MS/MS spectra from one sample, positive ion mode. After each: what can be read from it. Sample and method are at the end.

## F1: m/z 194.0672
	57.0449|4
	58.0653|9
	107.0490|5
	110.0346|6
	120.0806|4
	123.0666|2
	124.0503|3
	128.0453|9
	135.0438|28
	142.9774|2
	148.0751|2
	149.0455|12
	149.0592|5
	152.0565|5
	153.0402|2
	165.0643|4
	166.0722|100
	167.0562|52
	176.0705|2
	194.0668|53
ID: Ion C7H8N5O2+, likely [M+H]+ of C7H7N5O2; structure open. Class: Imidazopyrimidines. Confidence 0.92. Eluted at 1.2 min.
Assigned peaks: m/z 110.0346 C4H4N3O+ (C3H4N2O lost) | m/z 128.0453 C4H6N3O2+ (C3H2N2 lost) | m/z 149.0455 C6H5N4O+ (CH3NO lost) | m/z 152.0565 C5H6N5O+ (C2H2O lost) | m/z 166.0722 C6H8N5O+ (CO lost) | m/z 167.0562 C6H7N4O2+ (HCN lost) | m/z 194.0668 C7H8N5O2+ precursor
Possible structures for C7H7N5O2 [M+H]+ (probability): 0.11 Cn1c(NC=O)nc2nc[nH]c2c1=O (in silico) | 0.06 N-(9-methyl-6-oxo-1H-purin-2-yl)formamide, Cn1cnc2c(=O)[nH]c(NC=O)nc21 | 0.05 CN(C=O)c1nc2nc[nH]c2c(=O)[nH]1 (in silico) | 0.78 none of these

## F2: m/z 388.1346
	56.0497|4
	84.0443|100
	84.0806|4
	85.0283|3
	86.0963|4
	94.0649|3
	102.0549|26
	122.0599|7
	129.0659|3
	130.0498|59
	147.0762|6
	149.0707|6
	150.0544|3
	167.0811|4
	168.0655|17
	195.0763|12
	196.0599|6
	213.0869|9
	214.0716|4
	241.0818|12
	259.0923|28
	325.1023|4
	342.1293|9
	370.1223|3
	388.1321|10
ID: Ion formula C15H22N3O9+; adduct and structure open. Class: Carboxylic acids and derivatives. Confidence 0.93. Eluted at 1.2 min.
Assigned peaks: m/z 84.0443 C4H6NO+ | m/z 102.0549 C4H8NO2+ | m/z 122.0599 C7H8NO+ | m/z 130.0498 C5H8NO3+ | m/z 147.0762 C5H11N2O3+ | m/z 149.0707 C8H9N2O+ | m/z 168.0655 C8H10NO3+ | m/z 195.0763 C9H11N2O3+ | m/z 196.0599 C9H10NO4+ | m/z 213.0869 C9H13N2O4+ | m/z 214.0716 C9H12NO5+ | m/z 241.0818 C10H13N2O5+ | m/z 259.0923 C10H15N2O6+ | m/z 325.1023 C14H17N2O7+ (CH5NO2 lost) | m/z 342.1293 C14H20N3O7+ (CH2O2 lost) | m/z 388.1321 C15H22N3O9+ precursor

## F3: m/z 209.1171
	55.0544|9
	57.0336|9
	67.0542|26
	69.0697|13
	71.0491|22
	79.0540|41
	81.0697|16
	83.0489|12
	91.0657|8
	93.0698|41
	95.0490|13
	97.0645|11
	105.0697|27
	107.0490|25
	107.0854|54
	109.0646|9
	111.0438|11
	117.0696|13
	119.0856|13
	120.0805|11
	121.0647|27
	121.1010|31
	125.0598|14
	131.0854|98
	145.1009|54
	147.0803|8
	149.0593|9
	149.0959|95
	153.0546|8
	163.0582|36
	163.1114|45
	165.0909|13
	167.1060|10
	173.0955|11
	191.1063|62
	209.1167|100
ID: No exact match. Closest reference: Dihydrojasmonic Acid, CCCCCC1C(=O)CCC1CC(=O)O ([M+H-H2O]+ 195.1380), shifted by +13.9793 (+O -H2). Ion formula C12H17O3+. Treat the relationship as a lead only. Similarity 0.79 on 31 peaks. Eluted at 3.9 min.
Assigned peaks: m/z 55.0544 C4H7+ | m/z 67.0542 C5H7+ | m/z 69.0697 C5H9+ | m/z 71.0491 C4H7O+ | m/z 79.0540 C6H7+ | m/z 81.0697 C6H9+ | m/z 83.0489 C5H7O+ | m/z 93.0698 C7H9+ | m/z 95.0490 C6H7O+ | m/z 97.0645 C6H9O+ | m/z 105.0697 C8H9+ | m/z 107.0490 C7H7O+ | m/z 107.0854 C8H11+ | m/z 109.0646 C7H9O+ | m/z 111.0438 C6H7O2+ (C6H10O lost) | m/z 117.0696 C9H9+ (C3H8O3 lost) | m/z 119.0856 C9H11+ (C3H6O3 lost) | m/z 121.0647 C8H9O+ (C4H8O2 lost) | m/z 125.0598 C7H9O2+ (C5H8O lost) | m/z 131.0854 C10H11+ (C2H6O3 lost) | m/z 147.0803 C10H11O+ (C2H6O2 lost) | m/z 149.0593 C9H9O2+ (C3H8O lost) | m/z 149.0959 C10H13O+ (C2H4O2 lost) | m/z 153.0546 C8H9O3+ (C4H8 lost) | m/z 163.1114 C11H15O+ (CH2O2 lost) | m/z 165.0909 C10H13O2+ (C2H4O lost) | m/z 167.1060 C10H15O2+ (C2H2O lost) | m/z 173.0955 C12H13O+ (2 H2O lost) | m/z 191.1063 C12H15O2+ (H2O lost) | m/z 209.1167 C12H17O3+ precursor

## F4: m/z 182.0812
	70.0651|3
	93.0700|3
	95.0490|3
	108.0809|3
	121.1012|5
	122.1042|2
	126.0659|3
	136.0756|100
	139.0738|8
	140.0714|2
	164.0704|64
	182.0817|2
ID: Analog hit: 3,4-dihydroxyphenylglycol | OCC(O)c1ccc(O)c(O)c1 | [M+H-H2O]+ | delta +29.0265 | +CH3N. That gives C9H12NO3+. Treat the relationship as a lead only. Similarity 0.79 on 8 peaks. Eluted at 4.1 min.
Assigned peaks: m/z 93.0700 C7H9+ (C2H3NO3 lost) | m/z 95.0490 C6H7O+ (C3H5NO2 lost) | m/z 108.0809 C7H10N+ (C2H2O3 lost) | m/z 136.0756 C8H10NO+ (CH2O2 lost) | m/z 140.0714 C7H10NO2+ (C2H2O lost) | m/z 164.0704 C9H10NO2+ (H2O lost) | m/z 182.0817 C9H12NO3+ precursor

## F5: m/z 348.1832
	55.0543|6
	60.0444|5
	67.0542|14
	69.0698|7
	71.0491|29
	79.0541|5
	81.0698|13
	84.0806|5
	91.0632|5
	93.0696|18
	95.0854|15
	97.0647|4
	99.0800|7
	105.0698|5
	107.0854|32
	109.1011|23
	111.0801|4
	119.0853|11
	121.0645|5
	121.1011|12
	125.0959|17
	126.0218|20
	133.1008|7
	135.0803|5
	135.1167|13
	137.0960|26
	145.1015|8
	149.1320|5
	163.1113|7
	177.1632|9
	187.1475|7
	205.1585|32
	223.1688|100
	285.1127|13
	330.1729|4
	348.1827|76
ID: Ion C16H30NO5S+, likely [M+H]+ of C16H29NO5S; structure open. Confidence 0.75. Eluted at 4.3 min.
Assigned peaks: m/z 55.0543 C4H7+ | m/z 60.0444 C2H6NO+ | m/z 67.0542 C5H7+ | m/z 69.0698 C5H9+ | m/z 71.0491 C4H7O+ | m/z 79.0541 C6H7+ | m/z 81.0698 C6H9+ | m/z 84.0806 C5H10N+ | m/z 93.0696 C7H9+ | m/z 95.0854 C7H11+ | m/z 97.0647 C6H9O+ | m/z 99.0800 C6H11O+ | m/z 105.0698 C8H9+ | m/z 107.0854 C8H11+ | m/z 109.1011 C8H13+ | m/z 111.0801 C7H11O+ | m/z 119.0853 C9H11+ | m/z 121.0645 C8H9O+ | m/z 125.0959 C8H13O+ | m/z 126.0218 C2H8NO3S+ | m/z 133.1008 C10H13+ | m/z 135.0803 C9H11O+ | m/z 135.1167 C10H15+ | m/z 137.0960 C9H13O+ | m/z 145.1015 C11H13+ | m/z 149.1320 C11H17+ | m/z 163.1113 C11H15O+ | m/z 177.1632 C13H21+ | m/z 187.1475 C14H19+ | m/z 205.1585 C14H21O+ | m/z 223.1688 C14H23O2+ | m/z 330.1729 C16H28NO4S+ (H2O lost) | m/z 348.1827 C16H30NO5S+ precursor

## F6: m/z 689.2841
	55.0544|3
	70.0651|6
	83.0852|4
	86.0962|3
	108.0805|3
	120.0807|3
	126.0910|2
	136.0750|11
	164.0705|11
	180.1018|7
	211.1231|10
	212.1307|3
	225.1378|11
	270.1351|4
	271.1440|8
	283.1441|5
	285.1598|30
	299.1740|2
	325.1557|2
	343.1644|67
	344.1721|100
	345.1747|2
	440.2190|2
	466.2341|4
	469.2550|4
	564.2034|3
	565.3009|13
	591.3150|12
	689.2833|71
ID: Unassigned. Eluted at 4.4 min.

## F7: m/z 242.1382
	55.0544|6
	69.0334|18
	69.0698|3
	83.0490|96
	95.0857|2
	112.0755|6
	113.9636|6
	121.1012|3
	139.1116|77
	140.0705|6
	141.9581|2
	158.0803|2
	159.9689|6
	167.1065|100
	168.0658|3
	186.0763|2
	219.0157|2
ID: Ion formula C12H20NO4+; adduct and structure open. Class: Carboxylic acids and derivatives. Confidence 1.00. Eluted at 4.5 min.
Assigned peaks: m/z 55.0544 C4H7+ | m/z 69.0334 C4H5O+ | m/z 83.0490 C5H7O+ | m/z 112.0755 C6H10NO+ | m/z 139.1116 C9H15O+ | m/z 140.0705 C7H10NO2+ | m/z 167.1065 C10H15O2+ (C2H5NO2 lost)

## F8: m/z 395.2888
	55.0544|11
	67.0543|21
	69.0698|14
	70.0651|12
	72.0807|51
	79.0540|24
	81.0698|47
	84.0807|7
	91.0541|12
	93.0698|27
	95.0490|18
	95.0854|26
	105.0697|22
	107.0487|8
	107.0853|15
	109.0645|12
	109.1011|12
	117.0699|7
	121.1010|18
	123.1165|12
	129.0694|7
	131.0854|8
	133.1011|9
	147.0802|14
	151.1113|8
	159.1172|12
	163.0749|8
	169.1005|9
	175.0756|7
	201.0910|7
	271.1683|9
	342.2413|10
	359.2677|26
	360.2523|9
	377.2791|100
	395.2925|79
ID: Unassigned. Eluted at 4.6 min.

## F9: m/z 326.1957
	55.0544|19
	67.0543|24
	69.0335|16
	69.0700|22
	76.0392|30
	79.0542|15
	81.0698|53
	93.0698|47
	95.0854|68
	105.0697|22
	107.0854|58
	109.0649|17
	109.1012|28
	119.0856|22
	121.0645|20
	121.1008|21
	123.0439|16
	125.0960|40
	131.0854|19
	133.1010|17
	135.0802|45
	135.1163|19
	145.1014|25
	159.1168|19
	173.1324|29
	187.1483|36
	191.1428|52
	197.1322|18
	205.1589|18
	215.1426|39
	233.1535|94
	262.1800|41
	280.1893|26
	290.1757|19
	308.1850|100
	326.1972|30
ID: Ion formula C17H28NO5+; adduct and structure open. Confidence 0.98. Eluted at 4.7 min.
Assigned peaks: m/z 55.0544 C4H7+ | m/z 67.0543 C5H7+ | m/z 69.0335 C4H5O+ | m/z 69.0700 C5H9+ | m/z 76.0392 C2H6NO2+ | m/z 79.0542 C6H7+ | m/z 81.0698 C6H9+ | m/z 93.0698 C7H9+ | m/z 95.0854 C7H11+ | m/z 105.0697 C8H9+ | m/z 107.0854 C8H11+ | m/z 109.0649 C7H9O+ | m/z 109.1012 C8H13+ | m/z 119.0856 C9H11+ | m/z 121.0645 C8H9O+ | m/z 123.0439 C7H7O2+ | m/z 125.0960 C8H13O+ | m/z 131.0854 C10H11+ | m/z 133.1010 C10H13+ | m/z 135.0802 C9H11O+ | m/z 135.1163 C10H15+ | m/z 145.1014 C11H13+ | m/z 159.1168 C12H15+ | m/z 173.1324 C13H17+ | m/z 187.1483 C14H19+ | m/z 191.1428 C13H19O+ | m/z 197.1322 C15H17+ | m/z 205.1589 C14H21O+ | m/z 215.1426 C15H19O+ | m/z 233.1535 C15H21O2+ (C2H7NO3 lost) | m/z 262.1800 C16H24NO2+ (CH2O2 + H2O lost) | m/z 280.1893 C16H26NO3+ (CH2O2 lost) | m/z 290.1757 C17H24NO3+ (2 H2O lost) | m/z 308.1850 C17H26NO4+ (H2O lost) | m/z 326.1972 C17H28NO5+ precursor

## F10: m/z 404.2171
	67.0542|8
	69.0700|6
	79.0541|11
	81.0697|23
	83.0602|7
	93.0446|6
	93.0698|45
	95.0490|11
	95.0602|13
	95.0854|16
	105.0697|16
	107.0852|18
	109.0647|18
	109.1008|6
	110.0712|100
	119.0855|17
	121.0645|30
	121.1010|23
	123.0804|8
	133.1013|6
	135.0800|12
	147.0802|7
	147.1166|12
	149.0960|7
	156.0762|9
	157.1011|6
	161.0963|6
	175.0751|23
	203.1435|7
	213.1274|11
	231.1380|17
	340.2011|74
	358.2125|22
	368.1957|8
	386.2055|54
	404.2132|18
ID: Ion C21H30N3O5+, likely [M+H]+ of C21H29N3O5; structure open. Confidence 0.73. Eluted at 4.7 min.
Assigned peaks: m/z 67.0542 C5H7+ | m/z 69.0700 C5H9+ | m/z 79.0541 C6H7+ | m/z 81.0697 C6H9+ | m/z 83.0602 C4H7N2+ | m/z 93.0446 C5H5N2+ | m/z 93.0698 C7H9+ | m/z 95.0490 C6H7O+ | m/z 95.0602 C5H7N2+ | m/z 95.0854 C7H11+ | m/z 105.0697 C8H9+ | m/z 107.0852 C8H11+ | m/z 109.0647 C7H9O+ | m/z 109.1008 C8H13+ | m/z 110.0712 C5H8N3+ | m/z 119.0855 C9H11+ | m/z 121.0645 C8H9O+ | m/z 123.0804 C8H11O+ | m/z 133.1013 C10H13+ | m/z 135.0800 C9H11O+ | m/z 147.0802 C10H11O+ | m/z 147.1166 C11H15+ | m/z 149.0960 C10H13O+ | m/z 156.0762 C6H10N3O2+ | m/z 157.1011 C12H13+ | m/z 161.0963 C11H13O+ | m/z 175.0751 C11H11O2+ | m/z 203.1435 C14H19O+ | m/z 213.1274 C15H17O+ | m/z 231.1380 C15H19O2+ | m/z 340.2011 C20H26N3O2+ (CH2O2 + H2O lost) | m/z 358.2125 C20H28N3O3+ (CH2O2 lost) | m/z 368.1957 C21H26N3O3+ (2 H2O lost) | m/z 386.2055 C21H28N3O4+ (H2O lost) | m/z 404.2132 C21H30N3O5+ precursor

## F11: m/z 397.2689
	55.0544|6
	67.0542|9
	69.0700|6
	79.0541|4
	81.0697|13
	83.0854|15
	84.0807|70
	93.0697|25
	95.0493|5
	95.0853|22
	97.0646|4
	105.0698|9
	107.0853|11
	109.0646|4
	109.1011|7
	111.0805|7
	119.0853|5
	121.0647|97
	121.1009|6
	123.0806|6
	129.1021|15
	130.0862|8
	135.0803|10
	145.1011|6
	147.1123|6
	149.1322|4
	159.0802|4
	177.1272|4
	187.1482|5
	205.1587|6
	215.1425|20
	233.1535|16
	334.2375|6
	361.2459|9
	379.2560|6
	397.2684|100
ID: Ion C21H37N2O5+; neutral C21H36N2O5, RDBE 5; structure open. Eluted at 4.9 min.
Assigned peaks: m/z 55.0544 C4H7+ | m/z 67.0542 C5H7+ | m/z 69.0700 C5H9+ | m/z 79.0541 C6H7+ | m/z 81.0697 C6H9+ | m/z 83.0854 C6H11+ | m/z 84.0807 C5H10N+ | m/z 93.0697 C7H9+ | m/z 95.0493 C6H7O+ | m/z 95.0853 C7H11+ | m/z 97.0646 C6H9O+ | m/z 105.0698 C8H9+ | m/z 107.0853 C8H11+ | m/z 109.0646 C7H9O+ | m/z 109.1011 C8H13+ | m/z 111.0805 C7H11O+ | m/z 119.0853 C9H11+ | m/z 121.0647 C8H9O+ | m/z 123.0806 C8H11O+ | m/z 129.1021 C6H13N2O+ | m/z 130.0862 C6H12NO2+ | m/z 135.0803 C9H11O+ | m/z 145.1011 C11H13+ | m/z 147.1123 C6H15N2O2+ | m/z 149.1322 C11H17+ | m/z 159.0802 C11H11O+ | m/z 177.1272 C12H17O+ | m/z 187.1482 C14H19+ | m/z 205.1587 C14H21O+ | m/z 215.1425 C15H19O+ | m/z 233.1535 C15H21O2+ | m/z 334.2375 C20H32NO3+ (CH5NO2 lost) | m/z 397.2684 C21H37N2O5+ precursor

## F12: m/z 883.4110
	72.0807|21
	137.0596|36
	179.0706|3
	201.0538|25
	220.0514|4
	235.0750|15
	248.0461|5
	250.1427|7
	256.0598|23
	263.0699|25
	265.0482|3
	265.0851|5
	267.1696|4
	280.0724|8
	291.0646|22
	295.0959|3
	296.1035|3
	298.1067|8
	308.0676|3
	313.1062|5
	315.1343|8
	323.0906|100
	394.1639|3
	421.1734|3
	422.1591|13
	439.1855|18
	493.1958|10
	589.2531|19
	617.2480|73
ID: No confident match or formula. Eluted at 5.0 min.

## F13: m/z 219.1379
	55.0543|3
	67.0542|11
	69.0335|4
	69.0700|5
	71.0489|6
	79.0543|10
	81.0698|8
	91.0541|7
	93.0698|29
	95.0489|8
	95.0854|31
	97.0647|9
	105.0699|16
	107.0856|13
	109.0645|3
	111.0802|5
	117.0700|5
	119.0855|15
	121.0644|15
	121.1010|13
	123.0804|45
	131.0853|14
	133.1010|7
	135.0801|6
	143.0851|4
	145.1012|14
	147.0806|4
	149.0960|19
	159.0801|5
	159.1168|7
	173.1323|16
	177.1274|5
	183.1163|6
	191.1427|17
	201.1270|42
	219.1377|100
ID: Ion formula C14H19O2+; adduct and structure open. Confidence 1.00. Eluted at 5.1 min.
Assigned peaks: m/z 55.0543 C4H7+ | m/z 67.0542 C5H7+ | m/z 69.0335 C4H5O+ | m/z 69.0700 C5H9+ | m/z 71.0489 C4H7O+ | m/z 79.0543 C6H7+ | m/z 81.0698 C6H9+ | m/z 91.0541 C7H7+ | m/z 93.0698 C7H9+ | m/z 95.0489 C6H7O+ | m/z 95.0854 C7H11+ | m/z 97.0647 C6H9O+ | m/z 105.0699 C8H9+ | m/z 107.0856 C8H11+ | m/z 109.0645 C7H9O+ | m/z 111.0802 C7H11O+ | m/z 117.0700 C9H9+ | m/z 119.0855 C9H11+ | m/z 121.0644 C8H9O+ (C6H10O lost) | m/z 123.0804 C8H11O+ (C6H8O lost) | m/z 131.0853 C10H11+ (C4H8O2 lost) | m/z 133.1010 C10H13+ (C4H6O2 lost) | m/z 135.0801 C9H11O+ (C5H8O lost) | m/z 143.0851 C11H11+ (C3H8O2 lost) | m/z 145.1012 C11H13+ (C3H6O2 lost) | m/z 147.0806 C10H11O+ (C4H8O lost) | m/z 149.0960 C10H13O+ (C4H6O lost) | m/z 159.0801 C11H11O+ (C3H8O lost) | m/z 159.1168 C12H15+ (C2H4O2 lost) | m/z 173.1323 C13H17+ (CH2O2 lost) | m/z 177.1274 C12H17O+ (C2H2O lost) | m/z 183.1163 C14H15+ (2 H2O lost) | m/z 191.1427 C13H19O+ (CO lost) | m/z 201.1270 C14H17O+ (H2O lost) | m/z 219.1377 C14H19O2+ precursor

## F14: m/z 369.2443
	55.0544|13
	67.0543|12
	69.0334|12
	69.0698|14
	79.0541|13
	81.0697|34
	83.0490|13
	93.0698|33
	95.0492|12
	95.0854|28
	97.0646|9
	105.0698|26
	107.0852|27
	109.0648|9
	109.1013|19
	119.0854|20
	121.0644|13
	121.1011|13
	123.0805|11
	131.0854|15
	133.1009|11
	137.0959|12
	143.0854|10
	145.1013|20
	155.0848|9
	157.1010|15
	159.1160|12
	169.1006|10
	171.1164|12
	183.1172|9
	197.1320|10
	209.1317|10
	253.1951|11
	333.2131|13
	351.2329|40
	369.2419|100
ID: Ion formula C24H33O3+; adduct and structure open. Confidence 1.00. Eluted at 5.1 min.
Assigned peaks: m/z 55.0544 C4H7+ | m/z 67.0543 C5H7+ | m/z 69.0334 C4H5O+ | m/z 69.0698 C5H9+ | m/z 79.0541 C6H7+ | m/z 81.0697 C6H9+ | m/z 83.0490 C5H7O+ | m/z 93.0698 C7H9+ | m/z 95.0492 C6H7O+ | m/z 95.0854 C7H11+ | m/z 97.0646 C6H9O+ | m/z 105.0698 C8H9+ | m/z 107.0852 C8H11+ | m/z 109.0648 C7H9O+ | m/z 109.1013 C8H13+ | m/z 119.0854 C9H11+ | m/z 121.0644 C8H9O+ | m/z 123.0805 C8H11O+ | m/z 131.0854 C10H11+ | m/z 133.1009 C10H13+ | m/z 137.0959 C9H13O+ | m/z 143.0854 C11H11+ | m/z 145.1013 C11H13+ | m/z 155.0848 C12H11+ | m/z 157.1010 C12H13+ | m/z 159.1160 C12H15+ | m/z 169.1006 C13H13+ | m/z 171.1164 C13H15+ | m/z 183.1172 C14H15+ | m/z 197.1320 C15H17+ | m/z 209.1317 C16H17+ | m/z 253.1951 C19H25+ | m/z 351.2329 C24H31O2+ (H2O lost) | m/z 369.2419 C24H33O3+ precursor

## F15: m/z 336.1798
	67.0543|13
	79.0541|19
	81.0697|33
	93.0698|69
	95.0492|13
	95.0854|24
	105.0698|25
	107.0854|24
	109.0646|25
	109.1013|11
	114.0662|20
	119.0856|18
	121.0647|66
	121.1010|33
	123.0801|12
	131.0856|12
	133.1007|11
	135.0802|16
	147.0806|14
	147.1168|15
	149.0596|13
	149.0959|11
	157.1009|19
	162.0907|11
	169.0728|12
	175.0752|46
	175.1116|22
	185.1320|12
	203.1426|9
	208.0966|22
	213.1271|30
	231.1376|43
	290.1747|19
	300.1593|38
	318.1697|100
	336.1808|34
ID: Ion C18H26NO5+, likely [M+H]+ of C18H25NO5; structure open. Confidence 0.82. Eluted at 5.2 min.
Assigned peaks: m/z 67.0543 C5H7+ | m/z 79.0541 C6H7+ | m/z 81.0697 C6H9+ | m/z 93.0698 C7H9+ | m/z 95.0492 C6H7O+ | m/z 95.0854 C7H11+ | m/z 105.0698 C8H9+ | m/z 107.0854 C8H11+ | m/z 109.0646 C7H9O+ | m/z 109.1013 C8H13+ | m/z 119.0856 C9H11+ | m/z 121.0647 C8H9O+ | m/z 123.0801 C8H11O+ | m/z 131.0856 C10H11+ | m/z 133.1007 C10H13+ | m/z 135.0802 C9H11O+ | m/z 147.0806 C10H11O+ | m/z 147.1168 C11H15+ | m/z 149.0596 C9H9O2+ | m/z 149.0959 C10H13O+ | m/z 157.1009 C12H13+ | m/z 162.0907 C10H12NO+ | m/z 169.0728 C8H11NO3+• | m/z 175.0752 C11H11O2+ | m/z 175.1116 C12H15O+ | m/z 185.1320 C14H17+ | m/z 203.1426 C14H19O+ | m/z 208.0966 C11H14NO3+ | m/z 213.1271 C15H17O+ | m/z 231.1376 C15H19O2+ | m/z 290.1747 C17H24NO3+ (CH2O2 lost) | m/z 300.1593 C18H22NO3+ (2 H2O lost) | m/z 318.1697 C18H24NO4+ (H2O lost) | m/z 336.1808 C18H26NO5+ precursor
Possible structures for C18H25NO5 [M+H]+ (probability): 0.13 CC(=CCCC1(C)C2CC1C(C)=CC2=O)C(=O)NC(CO)C(=O)O (in silico) | 0.87 none of these

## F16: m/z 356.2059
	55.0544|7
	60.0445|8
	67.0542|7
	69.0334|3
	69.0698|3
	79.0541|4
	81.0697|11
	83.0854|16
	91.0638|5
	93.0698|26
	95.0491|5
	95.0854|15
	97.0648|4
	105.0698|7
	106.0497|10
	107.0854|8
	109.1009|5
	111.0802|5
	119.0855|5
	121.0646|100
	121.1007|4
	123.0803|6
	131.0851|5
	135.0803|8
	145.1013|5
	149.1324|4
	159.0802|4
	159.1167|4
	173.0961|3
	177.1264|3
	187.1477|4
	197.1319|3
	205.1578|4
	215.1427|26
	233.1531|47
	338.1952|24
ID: Ion formula C18H30NO6+; adduct and structure open. Confidence 0.98. Eluted at 5.4 min.
Assigned peaks: m/z 55.0544 C4H7+ | m/z 60.0445 C2H6NO+ | m/z 67.0542 C5H7+ | m/z 81.0697 C6H9+ | m/z 83.0854 C6H11+ | m/z 93.0698 C7H9+ | m/z 95.0491 C6H7O+ | m/z 95.0854 C7H11+ | m/z 105.0698 C8H9+ | m/z 106.0497 C3H8NO3+ | m/z 107.0854 C8H11+ | m/z 109.1009 C8H13+ | m/z 111.0802 C7H11O+ | m/z 119.0855 C9H11+ | m/z 121.0646 C8H9O+ | m/z 123.0803 C8H11O+ | m/z 131.0851 C10H11+ | m/z 135.0803 C9H11O+ | m/z 145.1013 C11H13+ | m/z 159.0802 C11H11O+ | m/z 159.1167 C12H15+ | m/z 187.1477 C14H19+ | m/z 215.1427 C15H19O+ | m/z 233.1531 C15H21O2+ | m/z 338.1952 C18H28NO5+ (H2O lost)

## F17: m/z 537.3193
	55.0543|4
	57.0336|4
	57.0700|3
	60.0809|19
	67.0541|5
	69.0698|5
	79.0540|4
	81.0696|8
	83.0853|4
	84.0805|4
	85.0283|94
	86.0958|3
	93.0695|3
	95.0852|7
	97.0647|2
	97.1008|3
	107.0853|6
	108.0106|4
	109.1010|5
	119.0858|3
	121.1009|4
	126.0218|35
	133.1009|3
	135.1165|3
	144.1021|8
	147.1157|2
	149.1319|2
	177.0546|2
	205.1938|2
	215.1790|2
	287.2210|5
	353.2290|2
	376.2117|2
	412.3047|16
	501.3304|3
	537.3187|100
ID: Ion C25H49N2O8S+, likely [M+H]+ of C25H48N2O8S; structure open. Class: Fatty Acyls. Confidence 0.98. Eluted at 5.4 min.
Assigned peaks: m/z 55.0543 C4H7+ | m/z 57.0336 C3H5O+ | m/z 60.0809 C3H10N+ | m/z 67.0541 C5H7+ | m/z 69.0698 C5H9+ | m/z 79.0540 C6H7+ | m/z 81.0696 C6H9+ | m/z 84.0805 C5H10N+ | m/z 85.0283 C4H5O2+ | m/z 95.0852 C7H11+ | m/z 107.0853 C8H11+ | m/z 109.1010 C8H13+ | m/z 126.0218 C2H8NO3S+ | m/z 144.1021 C7H14NO2+ | m/z 287.2210 C16H31O4+ | m/z 412.3047 C23H42NO5+ | m/z 537.3187 C25H49N2O8S+ precursor
Possible structures for C25H48N2O8S [M+H]+ (probability): 0.21 C[N+](C)(C)CC(CC(=O)[O-])OC(=O)CCCCCCCCCCCCCCC(=O)NCCS(=O)(=O)O (in silico) | 0.79 none of these

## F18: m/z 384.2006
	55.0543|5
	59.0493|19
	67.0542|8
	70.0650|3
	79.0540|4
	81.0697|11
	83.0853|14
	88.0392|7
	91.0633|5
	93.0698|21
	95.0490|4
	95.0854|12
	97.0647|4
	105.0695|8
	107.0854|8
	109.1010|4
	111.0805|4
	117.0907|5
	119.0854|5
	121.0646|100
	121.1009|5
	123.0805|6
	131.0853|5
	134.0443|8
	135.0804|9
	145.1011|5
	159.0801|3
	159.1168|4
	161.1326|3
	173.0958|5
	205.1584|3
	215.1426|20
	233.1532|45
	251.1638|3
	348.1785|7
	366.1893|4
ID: Tentative composition C19H30NO7+. Confidence 0.82. Eluted at 5.4 min.
Assigned peaks: m/z 55.0543 C4H7+ | m/z 59.0493 C3H7O+ | m/z 67.0542 C5H7+ | m/z 81.0697 C6H9+ | m/z 83.0853 C6H11+ | m/z 88.0392 C3H6NO2+ | m/z 93.0698 C7H9+ | m/z 95.0854 C7H11+ | m/z 97.0647 C6H9O+ | m/z 105.0695 C8H9+ | m/z 107.0854 C8H11+ | m/z 109.1010 C8H13+ | m/z 117.0907 C6H13O2+ | m/z 119.0854 C9H11+ | m/z 121.0646 C8H9O+ | m/z 123.0805 C8H11O+ | m/z 131.0853 C10H11+ | m/z 134.0443 C4H8NO4+ | m/z 135.0804 C9H11O+ | m/z 145.1011 C11H13+ | m/z 173.0958 C12H13O+ | m/z 215.1426 C15H19O+ | m/z 233.1532 C15H21O2+ | m/z 348.1785 C19H26NO5+ (2 H2O lost) | m/z 366.1893 C19H28NO6+ (H2O lost)

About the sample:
Organism: Mus musculus
MS platform: Q Exactive
Preparation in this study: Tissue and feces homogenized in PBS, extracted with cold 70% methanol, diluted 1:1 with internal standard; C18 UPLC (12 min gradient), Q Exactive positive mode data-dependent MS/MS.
Material: feces
Extract: 70% methanol
Genotype: Baat knockout
Data set: BAAT knockout mouse metabolome
Keywords: Mouse, bile acid, BAAT
